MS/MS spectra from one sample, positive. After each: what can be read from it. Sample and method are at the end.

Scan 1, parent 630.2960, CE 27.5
95.0860 (188) <C7H11+>; 121.0650 (370) <C8H9O+>;
147.1168 (227) <C11H15+>; 175.1118 (181) <C12H15O+>;
193.1225 (164) <C12H17O2+>; 217.1223 (447) <C14H17O2+>;
235.1328 (561) <C14H19O3+>; 253.1434 (999) <C14H21O4+>;
271.1539 (369) <C14H23O5+>; 289.1644 (581) <C14H25O6+>
ID: C26H48NO16+; most likely C26H44O16 as [M+NH4]+. No structure assigned. (p = 0.98).
Ranked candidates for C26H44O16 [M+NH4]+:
  CC(CC=CCC(C)C(CC(=O)O)OC1OC(CO)C(O)C(O)C1O)C(CC(=O)O)OC1OC(CO)C(O)C(O)C1O: 0.17
  not listed: 0.83

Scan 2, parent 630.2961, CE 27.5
81.0705 (170) <C6H9+>; 93.0703 (198) <C7H9+>;
95.0860 (216) <C7H11+>; 121.0649 (391) <C8H9O+>;
147.1167 (250) <C11H15+>; 217.1223 (450) <C14H17O2+>;
235.1328 (535) <C14H19O3+>; 253.1434 (999) <C14H21O4+>;
271.1538 (343) <C14H23O5+>; 289.1643 (573) <C14H25O6+>
ID: C26H48NO16+; most likely C26H44O16 as [M+NH4]+. No structure assigned. (p = 0.98).
Ranked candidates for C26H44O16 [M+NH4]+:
  CC(CC=CCC(C)C(CC(=O)O)OC1OC(CO)C(O)C(O)C1O)C(CC(=O)O)OC1OC(CO)C(O)C(O)C1O: 0.17
  not listed: 0.83

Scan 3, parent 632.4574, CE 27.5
57.0707 (301) <C4H9+>; 71.0863 (455) <C5H11+>;
73.0655 (91) <C4H9O+>; 87.0446 (92) <C4H7O2+>;
89.0603 (999) <C4H9O2+>; 117.0914 (97) <C6H13O2+>;
133.0859 (512) <C6H13O3+>; 177.1123 (232) <C8H17O4+>;
201.1850 (149) <C12H25O2+>; 245.2115 (101) <C14H29O3+>
ID: C30H66NO12+; most likely C30H62O12 as [M+NH4]+. No structure assigned. Likely class: Organooxygen compounds. (p = 0.98).
Ranked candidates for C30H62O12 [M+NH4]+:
  CCCCCCCCOCCOCCOCCOCCOCCOCCOCCOCCOCCOCCOCCO: 0.43
  not listed: 0.57

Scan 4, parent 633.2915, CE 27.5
279.1125 (999) <C17H15N2O2+>; 283.0599 (433) <C16H11O5+>;
297.1231 (570) <C17H17N2O3+>; 309.1232 (387) <C18H17N2O3+>;
337.1179 (585) <C19H17N2O4+>; 339.1331 (748);
371.1599 (350) <C20H23N2O5+>; 460.1863 (556) <C26H26N3O5+>;
478.1970 (444) <C26H28N3O6+>; 601.2652 (603) <C33H37N4O7+>
ID: C34H41N4O8+; most likely C34H40N4O8 as [M+H]+. No structure assigned. Likely class: Tetrapyrroles and derivatives. (p = 0.95).
Ranked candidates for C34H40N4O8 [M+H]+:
  C=CC1=C(C)C(Cc2[nH]c(C3c4[nH]c(CC5NC(=O)C(C)=C5CCO)c(C)c4C(=O)C3C(=O)OC)c(CCC(=O)O)c2C)NC1=O: 0.45
  COC(=O)C1C(=O)c2c([nH]c(Cc3[nH]c(C=O)c(C)c3CCO)c2C)C1c1[nH]c(CC2NC(=O)C(C)=C2C)c(C)c1CCC(=O)O (in silico): 0.03
  not listed: 0.52

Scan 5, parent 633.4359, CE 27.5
81.0706 (303) <C6H9+>; 95.0861 (342) <C7H11+>;
105.0703 (223) <C8H9+>; 107.0859 (203) <C8H11+>;
109.1015 (198) <C8H13+>; 119.0859 (622) <C9H11+>;
133.1013 (771) <C10H13+>; 135.1170 (249) <C10H15+>;
175.1483 (999) <C13H19+>; 193.1588 (294) <C13H21O+>
ID: Best ion formula, uncertain: C37H61O8+. (p = 0.56).

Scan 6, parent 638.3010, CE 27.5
67.0550 (248) <C5H7+>; 81.0341 (290) <C5H5O+>;
81.0705 (340) <C6H9+>; 93.0703 (233) <C7H9+>;
95.0860 (194) <C7H11+>; 107.0494 (199) <C7H7O+>;
279.1588 (999) <C16H23O4+>; 297.1694 (731) <C16H25O5+>;
441.2116 (837) <C22H33O9+>; 459.2220 (365) <C22H35O10+>
ID: C28H48NO15+; most likely C28H44O15 as [M+NH4]+. No structure assigned. (p = 0.95).

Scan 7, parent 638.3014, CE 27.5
67.0550 (209) <C5H7+>; 81.0342 (239) <C5H5O+>;
81.0705 (328) <C6H9+>; 93.0704 (202) <C7H9+>;
107.0495 (187) <C7H7O+>; 159.1169 (183) <C12H15+>;
279.1590 (999) <C16H23O4+>; 297.1696 (683) <C16H25O5+>;
441.2119 (828) <C22H33O9+>; 459.2227 (366) <C22H35O10+>
ID: C28H48NO15+; most likely C28H44O15 as [M+NH4]+. No structure assigned. (p = 0.95).

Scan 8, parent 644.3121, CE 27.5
67.0550 (73) <C5H7+>; 81.0705 (273) <C6H9+>;
105.0702 (126) <C8H9+>; 119.0857 (96) <C9H11+>;
121.1013 (90) <C9H13+>; 123.1170 (131) <C9H15+>;
147.1168 (378) <C11H15+>; 165.1274 (184) <C11H17O+>;
267.1589 (235) <C15H23O4+>; 285.1694 (999) <C15H25O5+>
ID: C27H50NO16+; most likely C27H46O16 as [M+NH4]+. No structure assigned. (p = 0.98).

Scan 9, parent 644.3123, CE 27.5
67.0550 (61) <C5H7+>; 81.0706 (179) <C6H9+>;
85.0290 (59) <C4H5O2+>; 105.0703 (86) <C8H9+>;
119.0859 (70) <C9H11+>; 123.1171 (89) <C9H15+>;
147.1168 (254) <C11H15+>; 165.1275 (134) <C11H17O+>;
267.1591 (314) <C15H23O4+>; 285.1696 (999) <C15H25O5+>
ID: C27H50NO16+; most likely C27H46O16 as [M+NH4]+. No structure assigned. (p = 0.98).

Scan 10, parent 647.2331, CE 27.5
282.0522 (63); 297.0756 (999) <C17H13O5+>;
353.1381 (307) <C21H21O5+>
ID: C32H39O14+; most likely C32H38O14 as [M+H]+. No structure assigned. Likely class: Isoflavonoids. (p = 0.90).

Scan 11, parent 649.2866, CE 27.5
124.0759 (456) <C7H10NO+>; 204.0656 (239) <C11H10NO3+>;
243.1129 (186) <C14H15N2O2+>; 285.1232 (176) <C16H17N2O3+>;
297.1232 (239) <C17H17N2O3+>; 303.1339 (570) <C16H19N2O4+>;
355.1288 (236) <C19H19N2O5+>; 387.1553 (664) <C20H23N2O6+>;
416.1600 (196) <C24H22N3O4+>; 599.2500 (999) <C33H35N4O7+>
ID: C34H41N4O9+; most likely C34H40N4O9 as [M+H]+. No structure assigned. Likely class: Tetrapyrroles and derivatives. (p = 0.93).

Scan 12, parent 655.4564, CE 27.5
57.0707 (283) <C4H9+>; 67.0550 (211) <C5H7+>;
81.0705 (229) <C6H9+>; 195.0805 (999) <C14H11O+>;
213.0910 (479) <C14H13O2+>; 307.1687 (539) <C21H23O2+>;
313.2734 (500) <C19H37O3+>; 325.1798 (407) <C21H25O3+>;
381.2048 (212); 399.2163 (310) <C24H31O5+>
ID: Best ion formula, uncertain: C40H63O7+. (p = 0.72).

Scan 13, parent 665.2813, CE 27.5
122.0602 (171) <C7H8NO+>; 140.0705 (302) <C7H10NO2+>;
204.0655 (277) <C11H10NO3+>; 271.0600 (617) <C15H11O5+>;
303.1336 (336) <C16H19N2O4+>; 313.1179 (268) <C17H17N2O4+>;
345.1449 (206) <C18H21N2O5+>; 416.1602 (187) <C24H22N3O4+>;
474.1660 (195) <C26H24N3O6+>; 615.2444 (999) <C33H35N4O8+>
ID: C34H41N4O10+; most likely C34H40N4O10 as [M+H]+. No structure assigned. Likely class: Tetrapyrroles and derivatives. (p = 0.96).

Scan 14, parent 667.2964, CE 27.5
265.1332 (414) <C17H17N2O+>; 279.1127 (646) <C17H15N2O2+>;
309.1231 (539) <C18H17N2O3+>; 311.1385 (342) <C18H19N2O3+>;
337.1180 (999) <C19H17N2O4+>; 338.1255 (311) <C19H18N2O4+•>;
452.2180 (633) <C25H30N3O5+>; 478.1966 (477) <C26H28N3O6+>;
510.2230 (672) <C27H32N3O7+>; 635.2711 (423) <C33H39N4O9+>
ID: C34H43N4O10+; most likely C34H42N4O10 as [M+H]+. No structure assigned. (p = 0.94).
Ranked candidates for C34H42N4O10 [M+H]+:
  COC(=O)C1C(=O)C2=C(C)C(CC3NC(=O)C(C)=C3CCO)=NC2C1c1[nH]c(CC2NC(=O)C(C(O)CO)=C2C)c(C)c1CCC(=O)O: 0.15
  not listed: 0.85

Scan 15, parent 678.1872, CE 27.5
85.0290 (41) <C4H5O2+>; 109.0288 (106) <C6H5O2+>;
125.0233 (59) <C6H5O3+>; 127.0391 (241) <C6H7O3+>;
139.0389 (680) <C7H7O3+>; 143.0337 (51) <C6H7O4+>;
153.0182 (999) <C7H5O4+>; 167.0339 (944) <C8H7O4+>;
171.0287 (814) <C7H7O5+>
ID: Composition C27H36NO19+; not identified further. (p = 1.00).

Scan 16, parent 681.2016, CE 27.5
71.0499 (397) <C4H7O+>; 85.0290 (427) <C4H5O2+>;
307.0598 (346) <C18H11O5+>; 337.0706 (350) <C19H13O6+>;
379.0811 (519) <C21H15O7+>; 391.0807 (417);
481.1130 (422); 499.1233 (707) <C25H23O11+>;
517.1341 (999) <C25H25O12+>; 535.1446 (810) <C25H27O13+>
ID: C31H37O17+; most likely C31H36O17 as [M+H]+. No structure assigned. Likely class: Flavonoids. (p = 0.98).

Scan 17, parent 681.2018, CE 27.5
71.0499 (278) <C4H7O+>; 85.0290 (375) <C4H5O2+>;
295.0599 (241) <C17H11O5+>; 325.0704 (284) <C18H13O6+>;
337.0704 (231) <C19H13O6+>; 349.0704 (246) <C20H13O6+>;
379.0807 (361) <C21H15O7+>; 391.0809 (357);
499.1233 (516) <C25H23O11+>; 517.1339 (999) <C25H25O12+>
ID: C31H37O17+; most likely C31H36O17 as [M+H]+. No structure assigned. Likely class: Flavonoids. (p = 0.98).

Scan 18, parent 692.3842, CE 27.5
81.0705 (734) <C6H9+>; 105.0703 (313) <C8H9+>;
119.0857 (262) <C9H11+>; 121.1014 (209) <C9H13+>;
123.1171 (311) <C9H15+>; 147.1168 (688) <C11H15+>;
165.1274 (300) <C11H17O+>; 267.1590 (751) <C15H23O4+>;
285.1695 (999) <C15H25O5+>; 495.2954 (801) <C27H43O8+>
ID: C33H58NO14+; most likely C33H54O14 as [M+NH4]+. No structure assigned. (p = 0.98).

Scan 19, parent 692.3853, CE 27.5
81.0341 (375) <C5H5O+>; 81.0705 (620) <C6H9+>;
91.0548 (262) <C7H7+>; 105.0702 (289) <C8H9+>;
147.1168 (501) <C11H15+>; 193.1224 (297) <C12H17O2+>;
211.1327 (480) <C12H19O3+>; 267.1590 (745) <C15H23O4+>;
285.1695 (999) <C15H25O5+>; 495.2953 (907) <C27H43O8+>
ID: C33H58NO14+; most likely C33H54O14 as [M+NH4]+. No structure assigned. (p = 0.98).

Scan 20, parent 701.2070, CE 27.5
254.0572 (143) <C15H10O4+•>; 286.0469 (393) <C15H10O6+•>;
378.0731 (222) <C21H14O7+•>; 393.0963 (999) <C22H17O7+>
ID: C34H37O16+ fits the precursor and fragments; [M+H]+ of C34H36O16. Structure not assigned.

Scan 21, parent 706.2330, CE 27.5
71.0499 (407) <C4H7O+>; 85.0290 (455) <C4H5O2+>;
121.0285 (199) <C7H5O2+>; 128.0707 (207) <C6H10NO2+>;
394.1283 (224) <C22H20NO6+>; 440.1338 (719) <C23H22NO8+>;
542.1654 (932) <C27H28NO11+>; 560.1758 (668) <C27H30NO12+>;
586.1919 (187) <C29H32NO12+>; 706.2332 (999) <C33H40NO16+ precursor>
ID: C33H40NO16+; most likely C33H39NO16 as [M+H]+. No structure assigned. (p = 0.92).

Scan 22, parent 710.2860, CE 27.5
57.0343 (152) <C3H5O+>; 69.0342 (305) <C4H5O+>;
73.0291 (336) <C3H5O2+>; 85.0290 (273) <C4H5O2+>;
97.0288 (999) <C5H5O2+>; 115.0392 (452) <C5H7O3+>;
211.0599 (289) <C10H11O5+>; 229.0705 (178) <C10H13O6+>;
265.0917 (160) <C10H17O8+>; 295.1020 (255) <C11H19O9+>
ID: Best ion formula, uncertain: C30H48NO18+. (p = 0.61).

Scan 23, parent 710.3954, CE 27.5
67.0550 (264) <C5H7+>; 79.0549 (244) <C6H7+>;
81.0705 (316) <C6H9+>; 93.0704 (355) <C7H9+>;
95.0860 (241) <C7H11+>; 105.0702 (221) <C8H9+>;
107.0859 (213) <C8H11+>; 121.1014 (217) <C9H13+>;
277.2161 (203) <C18H29O2+>; 351.2526 (999) <C21H35O4+>
ID: C33H60NO15+; most likely C33H56O15 as [M+NH4]+. No structure assigned. (p = 0.92).

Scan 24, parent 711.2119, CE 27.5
271.0598 (999) <C15H11O5+>; 313.1179 (44)
ID: C32H39O18+; most likely C32H38O18 as [M+H]+. No structure assigned. Likely class: Flavonoids. (p = 0.99).
Ranked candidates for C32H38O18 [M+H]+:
  CC1OC(OC2C(Oc3cc(O)c4c(=O)cc(-c5ccc(O)cc5)oc4c3)OC(COC3OCC(O)C(O)C3O)C(O)C2O)C(O)C(O)C1O (in silico): 0.13
  CC1OC(OCC2OC(Oc3cc(O)c4c(=O)cc(-c5ccc(O)cc5)oc4c3)C(OC3OCC(O)C(O)C3O)C(O)C2O)C(O)C(O)C1O (in silico): 0.10
  not listed: 0.77

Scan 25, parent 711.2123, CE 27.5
271.0598 (999) <C15H11O5+>; 579.1703 (55) <C27H31O14+>
ID: C32H39O18+; most likely C32H38O18 as [M+H]+. No structure assigned. Likely class: Flavonoids. (p = 1.00).
Ranked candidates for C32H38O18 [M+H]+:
  CC1OC(OC2C(Oc3cc(O)c4c(=O)cc(-c5ccc(O)cc5)oc4c3)OC(COC3OCC(O)C(O)C3O)C(O)C2O)C(O)C(O)C1O (in silico): 0.13
  CC1OC(OCC2OC(Oc3cc(O)c4c(=O)cc(-c5ccc(O)cc5)oc4c3)C(OC3OCC(O)C(O)C3O)C(O)C2O)C(O)C(O)C1O (in silico): 0.10
  not listed: 0.77

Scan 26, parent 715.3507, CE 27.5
203.0534 (25) <C6H12NaO6+>; 259.0793 (25) <C9H16NaO7+>;
347.0945 (46) <C12H20NaO10+>; 363.0895 (24) <C12H20NaO11+>;
365.1063 (42) <C12H22NaO11+>; 421.1315 (27) <C15H26NaO12+>;
483.2213 (24) <C22H36NaO10+>; 493.1531 (36) <C18H30NaO14+>;
553.2977 (132) <C27H46NaO10+>; 715.3505 (999) <C33H56NaO15+ precursor>
ID: C33H56NaO15+; most likely C33H56O15 as [M+Na]+. No structure assigned. (p = 0.90).

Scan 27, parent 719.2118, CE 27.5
188.0468 (258) <C11H8O3+•>; 189.0546 (140) <C11H9O3+>;
229.0854 (112) <C14H13O3+>; 244.0366 (380) <C13H8O5+•>;
257.0807 (142) <C15H13O4+>; 269.0446 (239) <C15H9O5+>;
270.0519 (156) <C15H10O5+•>; 285.0756 (999) <C16H13O5+>;
701.2015 (237) <C41H33O11+>; 719.2117 (350) <C41H35O12+ precursor>
ID: Best formula C41H34O12 as [M+H]+; not identified further.

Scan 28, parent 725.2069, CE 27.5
71.0491 (170) <C4H7O+>; 85.0290 (210) <C4H5O2+>;
429.0967 (719) <C25H17O7+>; 455.1122 (288) <C27H19O7+>;
459.1073 (999) <C26H19O8+>; 483.1075 (502) <C28H19O8+>;
513.1182 (238) <C29H21O9+>; 525.1182 (167);
543.1287 (232) <C30H23O10+>; 561.1387 (382) <C30H25O11+>
ID: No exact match. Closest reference: isovitexin 2''-O-rhamnoside, CC1OC(OC2C(c3c(O)cc4oc(-c5ccc(O)cc5)cc(=O)c4c3O)OC(CO)C(O)C2O)C(O)C(O)C1O ([M+H]+ 579.1708), shifted by +146.0368 (+C9H6O2). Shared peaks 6, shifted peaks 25. So [M+H]+ of C36H36O16. The scaffold is a hypothesis.

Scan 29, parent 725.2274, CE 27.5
271.0598 (999) <C15H11O5+>; 579.1704 (55) <C27H31O14+>
ID: [M+H]+, C33H40O18, CC1OC(OCC2OC(Oc3cc(O)c4c(=O)cc(-c5ccc(O)cc5)oc4c3)C(OC3OC(C)C(O)C(O)C3O)C(O)C2O)C(O)C(O)C1O, Ligustroflavone [level 2] Regioisomers cannot be ruled out by MS2.

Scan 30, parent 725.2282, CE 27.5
71.0499 (43) <C4H7O+>; 85.0290 (54) <C4H5O2+>;
271.0598 (999) <C15H11O5+>; 579.1703 (60) <C27H31O14+>
ID: Level 2: Ligustroflavone | C33H40O18 | [M+H]+ | CC1OC(OCC2OC(Oc3cc(O)c4c(=O)cc(-c5ccc(O)cc5)oc4c3)C(OC3OC(C)C(O)C(O)C3O)C(O)C2O)C(O)C(O)C1O Stereochemistry is not determined. Class: Flavonoids.

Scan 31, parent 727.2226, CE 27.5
165.0182 (88) <C8H5O4+>; 183.0288 (92) <C8H7O5+>;
271.0599 (72) <C15H11O5+>; 283.0598 (999) <C16H11O5+>;
313.0706 (41) <C17H13O6+>; 419.1122 (141) <C24H19O7+>;
433.1126 (43) <C21H21O10+>
ID: Formula only (level 4): C36H38O16, [M+H]+.

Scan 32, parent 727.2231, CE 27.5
71.0499 (329) <C4H7O+>; 85.0290 (380) <C4H5O2+>;
321.0755 (422) <C19H13O5+>; 351.0860 (440) <C20H15O6+>;
431.1124 (655) <C25H19O7+>; 461.1231 (842) <C26H21O8+>;
485.1230 (528) <C28H21O8+>; 515.1336 (380) <C29H23O9+>;
563.1548 (999) <C30H27O11+>; 581.1651 (379) <C30H29O12+>
ID: C36H39O16+; most likely C36H38O16 as [M+H]+. No structure assigned. (p = 0.90).

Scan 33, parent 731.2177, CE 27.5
286.0470 (150) <C15H10O6+•>; 362.0781 (41);
365.0654 (138) <C20H13O7+>; 379.0809 (41) <C21H15O7+>;
390.0731 (40); 393.0598 (61) <C21H13O8+>;
407.0758 (187) <C22H15O8+>; 408.0834 (73);
423.1068 (999) <C23H19O8+>
ID: Best formula C35H38O17 as [M+H]+; not identified further.

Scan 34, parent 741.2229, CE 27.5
271.0598 (999) <C15H11O5+>; 433.1127 (271) <C21H21O10+>
ID: C33H41O19+; most likely C33H40O19 as [M+H]+. No structure assigned. (p = 0.97).

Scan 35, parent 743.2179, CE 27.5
85.0290 (444) <C4H5O2+>; 123.0442 (832) <C7H7O2+>;
283.0599 (880) <C16H11O5+>; 295.0599 (402) <C17H11O5+>;
313.0703 (999) <C17H13O6+>; 337.0703 (518) <C19H13O6+>;
415.1023 (670) <C21H19O9+>; 477.1179 (437) <C26H21O9+>;
579.1498 (640) <C30H27O12+>; 597.1601 (451) <C30H29O13+>
ID: C36H39O17+; most likely C36H38O17 as [M+H]+. No structure assigned. Likely class: Flavonoids. (p = 0.99).

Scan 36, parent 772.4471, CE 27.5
67.0550 (371) <C5H7+>; 79.0549 (377) <C6H7+>;
81.0341 (465) <C5H5O+>; 91.0548 (355) <C7H7+>;
211.1326 (438) <C12H19O3+>; 285.1696 (452) <C15H25O5+>;
291.1953 (999) <C18H27O3+>; 365.2322 (468) <C21H33O5+>;
557.3473 (371); 575.3574 (603) <C33H51O8+>
ID: C39H66NO14+; most likely C39H62O14 as [M+NH4]+. No structure assigned. (p = 0.94).

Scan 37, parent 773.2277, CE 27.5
153.0545 (533) <C8H9O3+>; 195.0652 (226) <C10H11O4+>;
283.0600 (371) <C16H11O5+>; 284.0676 (194) <C16H12O5+•>;
313.0703 (968) <C17H13O6+>; 337.0701 (207) <C19H13O6+>;
397.0916 (220) <C21H17O8+>; 415.1020 (231) <C21H19O9+>;
433.1129 (999) <C21H21O10+>; 579.1703 (727) <C27H31O14+>
ID: C37H41O18+; most likely C37H40O18 as [M+H]+. No structure assigned. Likely class: Flavonoids. (p = 0.96).

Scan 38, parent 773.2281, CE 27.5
71.0499 (383) <C4H7O+>; 85.0290 (415) <C4H5O2+>;
153.0545 (999) <C8H9O3+>; 195.0652 (333) <C10H11O4+>;
283.0599 (941) <C16H11O5+>; 313.0703 (979) <C17H13O6+>;
337.0702 (355) <C19H13O6+>; 415.1024 (958) <C21H19O9+>;
507.1283 (399) <C27H23O10+>; 609.1600 (550) <C31H29O13+>
ID: C37H41O18+; most likely C37H40O18 as [M+H]+. No structure assigned. Likely class: Flavonoids. (p = 0.99).

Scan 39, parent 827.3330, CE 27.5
122.0601 (197) <C7H8NO+>; 140.0705 (317) <C7H10NO2+>;
204.0654 (315) <C11H10NO3+>; 285.1232 (230) <C16H17N2O3+>;
303.1337 (336) <C16H19N2O4+>; 313.1176 (220) <C17H17N2O4+>;
345.1442 (227) <C18H21N2O5+>; 416.1601 (222) <C24H22N3O4+>;
615.2441 (999); 647.2702 (239)
ID: C40H51N4O15+; most likely C40H50N4O15 as [M+H]+. No structure assigned. Likely class: Tetrapyrroles and derivatives. (p = 0.98).

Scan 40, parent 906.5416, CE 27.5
67.0550 (367) <C5H7+>; 81.0705 (728) <C6H9+>;
95.0860 (313) <C7H11+>; 105.0702 (227) <C8H9+>;
123.1170 (242) <C9H15+>; 147.1168 (534) <C11H15+>;
267.1590 (773) <C15H23O4+>; 285.1694 (999) <C15H25O5+>;
337.2734 (743) <C21H37O3+>; 547.3990 (915) <C33H55O6+>
ID: C45H80NO17+; most likely C45H76O17 as [M+NH4]+. No structure assigned. (p = 0.94).

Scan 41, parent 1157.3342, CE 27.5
271.0599 (999) <C15H11O5+>; 579.1703 (56)
ID: Composition C54H61O28+; not identified further. (p = 0.95).
Ranked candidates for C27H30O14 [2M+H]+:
  Rhoifolin, CC1OC(OC2C(Oc3cc(O)c4c(=O)cc(-c5ccc(O)cc5)oc4c3)OC(CO)C(O)C2O)C(O)C(O)C1O: 0.30
  Isorhoifolin, CC1OC(OCC2OC(Oc3cc(O)c4c(=O)cc(-c5ccc(O)cc5)oc4c3)C(O)C(O)C2O)C(O)C(O)C1O: 0.07
  not listed: 0.63

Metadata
Source given for the study: Lespedeza thunbergii subsp. Formosa
Instrument: Q Exactive
Title: Reference metabolome of Lespedeza thunbergii subsp. Formosa, several tissues, redundant spectra removed
